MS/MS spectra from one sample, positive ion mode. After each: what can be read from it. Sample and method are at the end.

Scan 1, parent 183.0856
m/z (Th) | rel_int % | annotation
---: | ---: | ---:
69.0343 | 100 | C4H5O+
85.0282 | 88 | C4H5O2+ (loss of C2H10O4)
83.0494 | 75 | C5H7O+
136.0754 | 57 | 
99.0437 | 34 | C5H7O2+ (loss of CH8O4)
111.0434 | 31 | C6H7O2+ (loss of H8O4)
81.0334 | 29 | C5H5O+
87.0446 | 23 | C4H7O2+ (loss of C2H8O4)
103.0388 | 16 | C4H7O3+ (loss of C2H8O3)
164.0564 | 14 | 
108.0801 | 13 | 
73.0290 | 12 | C3H5O2+
124.9989 | 9 | 
129.0536 | 8 | C6H9O3+ (loss of 3 H2O)
117.0553 | 8 | C5H9O3+ (loss of CH6O3)
93.0337 | 8 | C6H5O+ (loss of H10O5)
149.0314 | 8 | 
137.0460 | 7 | 
Interpretation: Composition C6H15O6+; not identified further. Observed at 0.3 min.

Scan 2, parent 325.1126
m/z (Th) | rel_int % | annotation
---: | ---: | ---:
127.0385 | 100 | C6H7O3+
85.0286 | 56 | C4H5O2+
145.0484 | 50 | C6H9O4+
233.0528 | 38 | 
97.0286 | 27 | C5H5O2+
223.0648 | 25 | 
151.0625 | 23 | 
251.0753 | 20 | C9H15O8+ (loss of C3H6O2)
215.0415 | 19 | 
205.0700 | 17 | C8H13O6+
101.0227 | 15 | C4H5O3+
115.0391 | 15 | C5H7O3+
99.0447 | 14 | C5H7O2+
133.0476 | 14 | 
187.0427 | 12 | 
241.0759 | 12 | 
163.0598 | 11 | C6H11O5+
128.0415 | 11 | 
Interpretation: Composition C12H21O10+; not identified further. Observed at 0.4 min.

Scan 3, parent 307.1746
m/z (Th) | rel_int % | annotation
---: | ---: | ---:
109.1003 | 100 | C8H13+
127.1106 | 21 | C8H15O+
67.0541 | 19 | C5H7+
85.0289 | 17 | C4H5O2+
202.1062 | 14 | 
145.0495 | 13 | C6H9O4+
127.0376 | 12 | C6H7O3+
131.0005 | 10 | 
83.0869 | 10 | 
97.0271 | 8 | C5H5O2+
158.9952 | 8 | 
167.0245 | 7 | 
99.0446 | 6 | C5H7O2+
153.0172 | 6 | C7H5O4+
81.0698 | 6 | C6H9+
71.0480 | 6 | C4H7O+
123.1160 | 5 | C9H15+
109.0273 | 5 | C6H5O2+
Interpretation: Composition C14H27O7+; not identified further. Observed at 2.9 min.

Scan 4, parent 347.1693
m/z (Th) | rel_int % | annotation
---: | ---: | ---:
137.0950 | 100 | C9H13O+
109.1004 | 41 | C8H13+
165.0892 | 18 | 
138.1000 | 6 | 
81.0721 | 5 | 
155.1066 | 4 | C9H15O2+
202.1067 | 4 | 
111.0434 | 4 | 
95.0490 | 4 | 
110.1054 | 3 | 
83.0498 | 3 | 
93.0699 | 3 | 
119.0858 | 3 | 
129.0533 | 3 | 
143.0945 | 3 | 
183.0990 | 3 | 
216.1187 | 3 | 
239.0427 | 2 | 
Interpretation: Composition C16H27O8+; not identified further. Observed at 3.3 min.

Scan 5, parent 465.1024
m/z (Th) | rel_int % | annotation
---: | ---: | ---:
303.0493 | 100 | C15H11O7+
304.0518 | 18 | 
463.2154 | 13 | 
191.0805 | 5 | 
307.1276 | 3 | 
305.0538 | 2 | 
325.1369 | 2 | 
331.1741 | 2 | 
435.1511 | 2 | 
321.1193 | 2 | 
85.0288 | 2 | 
323.0559 | 2 | 
127.0401 | 1 | 
97.0270 | 1 | 
91.0389 | 1 | 
Interpretation: Putatively Hyperoside (C21H20O12, [M+H]+): O=c1c(OC2OC(CO)C(O)C(O)C2O)c(-c2ccc(O)c(O)c2)oc2cc(O)cc(O)c12 Ambiguous: Isoquercitroside (O=c1c(OC2OC(C(O)CO)C(O)C2O)c(-c2ccc(O)c(O)c2)oc2cc(O)cc(O)c12) fits too. Belongs to Flavonoids. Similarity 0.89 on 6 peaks. Observed at 3.3 min.

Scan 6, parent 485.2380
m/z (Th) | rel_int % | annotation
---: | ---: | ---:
191.1424 | 100 | C13H19O+
127.0389 | 29 | C6H7O3+
192.1447 | 22 | 
483.1870 | 21 | 
85.0295 | 21 | 
173.1311 | 16 | C13H17+
109.0274 | 14 | C6H5O2+
365.1487 | 12 | 
135.0797 | 11 | C9H11O+
173.0429 | 10 | C7H9O5+
123.0826 | 9 | 
145.0502 | 8 | 
97.0302 | 8 | 
255.0963 | 8 | 
192.0839 | 7 | 
183.0761 | 7 | 
135.1187 | 6 | 
133.1008 | 6 | C10H13+
Interpretation: Composition C24H37O10+; not identified further. Another ion of the same compound would help confirm this. Observed at 3.3 min.

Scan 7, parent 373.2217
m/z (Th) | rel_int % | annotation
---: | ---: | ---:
151.1113 | 100 | C10H15O+
191.1416 | 59 | C13H19O+
209.1525 | 35 | C13H21O2+
149.1313 | 34 | C11H17+
121.0999 | 25 | C9H13+
165.1282 | 24 | 
173.1318 | 24 | C13H17+
137.0955 | 18 | C9H13O+
135.1162 | 17 | C10H15+
163.1479 | 17 | C12H19+
107.0856 | 15 | C8H11+
152.1139 | 14 | 
149.0958 | 14 | C10H13O+
133.1006 | 13 | C10H13+
193.1571 | 13 | C13H21O+
125.0954 | 11 | C8H13O+
123.1164 | 11 | C9H15+
135.0808 | 10 | C9H11O+
Interpretation: Likely formula C19H32O7 ([M+H]+, ion C19H33O7+). Observed at 3.5 min.

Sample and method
Source given for the study: food metagenome
MS platform: maXis
Latitude and longitude as deposited: 33.07 N, 116.59 W
Material: supernatant from fermenting juice
Time: day 10 of fermentation
Extract: methanol
Method: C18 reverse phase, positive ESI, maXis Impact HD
Strain: apple variety Fuji
Title: GFOP - Food - Plate1-26;28
MassIVE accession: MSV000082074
